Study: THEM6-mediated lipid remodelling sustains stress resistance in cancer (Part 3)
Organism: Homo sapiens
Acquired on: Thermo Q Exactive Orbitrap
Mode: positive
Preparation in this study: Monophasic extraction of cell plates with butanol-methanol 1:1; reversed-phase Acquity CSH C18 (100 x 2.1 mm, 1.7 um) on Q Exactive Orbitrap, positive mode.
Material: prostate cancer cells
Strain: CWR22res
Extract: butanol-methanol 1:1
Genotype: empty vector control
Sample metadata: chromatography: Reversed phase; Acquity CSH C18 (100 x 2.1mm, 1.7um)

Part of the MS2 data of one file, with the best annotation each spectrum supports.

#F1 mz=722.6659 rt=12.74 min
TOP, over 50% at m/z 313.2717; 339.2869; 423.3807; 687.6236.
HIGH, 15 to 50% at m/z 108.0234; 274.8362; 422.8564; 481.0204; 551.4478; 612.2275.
Level 3: DG 42:2 | C45H84O5 | [M+NH4]+. Sum composition; the individual chains are not resolved.

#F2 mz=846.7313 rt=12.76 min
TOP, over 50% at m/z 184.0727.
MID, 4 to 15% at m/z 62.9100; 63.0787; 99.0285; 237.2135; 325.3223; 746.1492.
Lipid: PC O-41:0 (C49H100NO7P, [M+H]+). Only the total of carbons and double bonds is known.

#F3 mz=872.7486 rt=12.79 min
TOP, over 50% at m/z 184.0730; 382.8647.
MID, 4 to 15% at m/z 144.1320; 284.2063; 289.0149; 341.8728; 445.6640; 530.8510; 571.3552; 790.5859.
Lipid: PC O-43:1 (C51H102NO7P, [M+H]+).

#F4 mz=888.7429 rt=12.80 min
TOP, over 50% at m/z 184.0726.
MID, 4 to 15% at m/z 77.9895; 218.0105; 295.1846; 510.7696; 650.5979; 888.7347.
phosphatidylcholine; PC 43:0; C51H102NO8P; [M+H]+. Sum composition; the individual chains are not resolved.

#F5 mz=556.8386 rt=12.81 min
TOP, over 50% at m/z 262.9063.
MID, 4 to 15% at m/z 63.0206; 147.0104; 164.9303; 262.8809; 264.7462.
No confident match or formula.

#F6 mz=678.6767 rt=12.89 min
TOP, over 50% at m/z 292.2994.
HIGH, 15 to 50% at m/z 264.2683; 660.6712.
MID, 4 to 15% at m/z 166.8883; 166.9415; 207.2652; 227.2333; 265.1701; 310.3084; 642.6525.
Likely formula C44H87NO3 ([M+H]+, ion C44H88NO3+). Class: Sphingolipids.

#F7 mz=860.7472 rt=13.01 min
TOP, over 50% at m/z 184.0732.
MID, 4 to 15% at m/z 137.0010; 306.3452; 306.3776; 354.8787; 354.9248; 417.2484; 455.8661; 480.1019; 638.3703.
ether phosphatidylcholine; PC O-42:0; C50H102NO7P; [M+H]+.

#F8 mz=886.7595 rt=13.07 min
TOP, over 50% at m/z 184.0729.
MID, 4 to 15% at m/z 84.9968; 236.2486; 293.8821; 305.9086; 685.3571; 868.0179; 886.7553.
[M+H]+ of PC O-44:1, C52H104NO7P (rule-based lipid annotation).

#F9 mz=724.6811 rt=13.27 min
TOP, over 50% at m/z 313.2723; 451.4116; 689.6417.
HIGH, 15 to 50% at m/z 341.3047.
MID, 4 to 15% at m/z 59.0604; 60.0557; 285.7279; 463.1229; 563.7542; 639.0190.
Head-group and chain ions give diacylglycerol: DG 16:0_26:1, C45H86O5, [M+NH4]+.

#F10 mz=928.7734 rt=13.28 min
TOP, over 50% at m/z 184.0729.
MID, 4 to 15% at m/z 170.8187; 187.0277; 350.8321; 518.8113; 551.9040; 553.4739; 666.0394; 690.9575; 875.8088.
Fragments are those of a phosphatidylcholine. Mass fits PC 46:1, C54H106NO8P, as [M+H]+.

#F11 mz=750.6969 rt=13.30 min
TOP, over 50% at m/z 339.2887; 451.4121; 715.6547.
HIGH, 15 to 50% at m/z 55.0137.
Likely formula C47H88O5 ([M+NH4]+, ion C47H92NO5+).

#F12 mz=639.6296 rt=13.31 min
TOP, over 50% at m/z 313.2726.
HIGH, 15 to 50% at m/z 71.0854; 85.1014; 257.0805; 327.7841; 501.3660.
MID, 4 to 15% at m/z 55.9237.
Composition C41H83O4+; not identified further.

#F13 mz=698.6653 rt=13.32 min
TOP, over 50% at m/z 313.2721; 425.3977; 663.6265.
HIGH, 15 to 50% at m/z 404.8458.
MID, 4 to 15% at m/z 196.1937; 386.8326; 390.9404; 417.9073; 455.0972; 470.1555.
[M+NH4]+ of DG 16:0_24:0, C43H84O5 (rule-based lipid annotation).

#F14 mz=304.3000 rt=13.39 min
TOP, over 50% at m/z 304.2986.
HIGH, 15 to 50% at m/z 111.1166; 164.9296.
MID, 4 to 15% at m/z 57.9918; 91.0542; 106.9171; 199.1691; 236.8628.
Composition C21H38N+; not identified further.

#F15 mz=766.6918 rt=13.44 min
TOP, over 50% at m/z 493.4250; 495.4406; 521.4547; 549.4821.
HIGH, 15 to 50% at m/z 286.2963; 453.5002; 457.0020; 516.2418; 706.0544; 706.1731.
Level 3: TG 44:1 | C47H88O6 | [M+NH4]+. Only the total of carbons and double bonds is known.

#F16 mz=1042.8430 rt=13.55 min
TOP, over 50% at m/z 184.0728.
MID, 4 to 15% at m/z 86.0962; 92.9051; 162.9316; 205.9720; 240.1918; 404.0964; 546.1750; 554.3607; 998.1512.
No confident match or formula.

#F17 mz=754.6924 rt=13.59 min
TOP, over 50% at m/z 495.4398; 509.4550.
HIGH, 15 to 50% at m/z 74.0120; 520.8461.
Likely formula C46H88O6 ([M+NH4]+, ion C46H92NO6+).

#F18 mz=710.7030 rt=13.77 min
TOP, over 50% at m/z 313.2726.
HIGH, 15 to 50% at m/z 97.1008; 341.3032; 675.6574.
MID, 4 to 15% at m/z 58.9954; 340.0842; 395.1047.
Likely formula C45H88O4 ([M+NH4]+, ion C45H92NO4+).

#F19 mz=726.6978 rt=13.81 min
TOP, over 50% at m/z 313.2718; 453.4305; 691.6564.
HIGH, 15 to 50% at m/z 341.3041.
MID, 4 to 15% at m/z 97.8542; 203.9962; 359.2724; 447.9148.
Level 3: DG 16:0_26:0 | C45H88O5 | [M+NH4]+. The spectrum gives chain length, not branching or attachment site.

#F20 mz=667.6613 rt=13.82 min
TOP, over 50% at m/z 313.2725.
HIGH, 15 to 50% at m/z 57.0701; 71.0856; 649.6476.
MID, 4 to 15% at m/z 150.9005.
Composition C43H87O4+; not identified further. Class: Glycerolipids.

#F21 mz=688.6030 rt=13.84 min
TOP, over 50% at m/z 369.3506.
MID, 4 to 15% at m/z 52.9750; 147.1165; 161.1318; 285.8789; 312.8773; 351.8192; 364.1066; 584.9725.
CE 20:5, C47H74O2, [M+NH4]+; cholesteryl ester by its class-specific fragments.

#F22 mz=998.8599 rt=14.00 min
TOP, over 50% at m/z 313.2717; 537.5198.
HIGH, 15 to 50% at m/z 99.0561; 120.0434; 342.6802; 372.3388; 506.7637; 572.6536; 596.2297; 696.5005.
Unassigned.

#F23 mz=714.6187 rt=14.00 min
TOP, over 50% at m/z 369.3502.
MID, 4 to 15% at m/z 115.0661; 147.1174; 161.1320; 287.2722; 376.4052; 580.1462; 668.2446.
Level 3: CE 22:6 | C49H76O2 | [M+NH4]+.

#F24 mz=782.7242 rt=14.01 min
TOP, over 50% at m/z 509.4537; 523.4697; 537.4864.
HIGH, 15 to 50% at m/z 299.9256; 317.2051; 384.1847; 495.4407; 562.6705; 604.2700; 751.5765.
triacylglycerol; TG 45:0; C48H92O6; [M+NH4]+.

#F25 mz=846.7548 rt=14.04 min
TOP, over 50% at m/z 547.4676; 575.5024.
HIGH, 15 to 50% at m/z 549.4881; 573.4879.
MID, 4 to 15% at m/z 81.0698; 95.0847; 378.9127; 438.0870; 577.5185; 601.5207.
Lipid: TG 50:3 (C53H96O6, [M+NH4]+). Sum composition; the individual chains are not resolved.

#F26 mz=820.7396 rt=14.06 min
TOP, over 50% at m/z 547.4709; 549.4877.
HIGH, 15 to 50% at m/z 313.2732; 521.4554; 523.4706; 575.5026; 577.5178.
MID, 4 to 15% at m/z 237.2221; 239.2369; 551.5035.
Lipid: TG 48:2 (C51H94O6, [M+NH4]+).

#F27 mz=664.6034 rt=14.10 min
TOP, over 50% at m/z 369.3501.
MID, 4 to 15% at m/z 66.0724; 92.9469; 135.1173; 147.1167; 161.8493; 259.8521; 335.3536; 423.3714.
Fragments are those of a cholesteryl ester. Mass fits CE 18:3, C45H74O2, as [M+NH4]+.

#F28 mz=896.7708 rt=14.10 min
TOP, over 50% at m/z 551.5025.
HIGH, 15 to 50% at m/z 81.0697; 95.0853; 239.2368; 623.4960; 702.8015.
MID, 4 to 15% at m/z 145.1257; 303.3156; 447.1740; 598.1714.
Likely formula C57H98O6 ([M+NH4]+, ion C57H102NO6+).

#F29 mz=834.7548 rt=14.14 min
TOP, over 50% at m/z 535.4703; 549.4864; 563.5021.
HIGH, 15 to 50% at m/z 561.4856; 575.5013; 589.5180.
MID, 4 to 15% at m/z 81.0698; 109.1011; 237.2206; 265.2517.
triacylglycerol; TG 49:2; C52H96O6; [M+NH4]+.

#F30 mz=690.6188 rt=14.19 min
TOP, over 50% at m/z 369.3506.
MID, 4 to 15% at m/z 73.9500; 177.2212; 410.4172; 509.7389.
CE 20:4, C47H76O2, [M+NH4]+; cholesteryl ester by its class-specific fragments. The chain is known only by its carbons and double bonds.
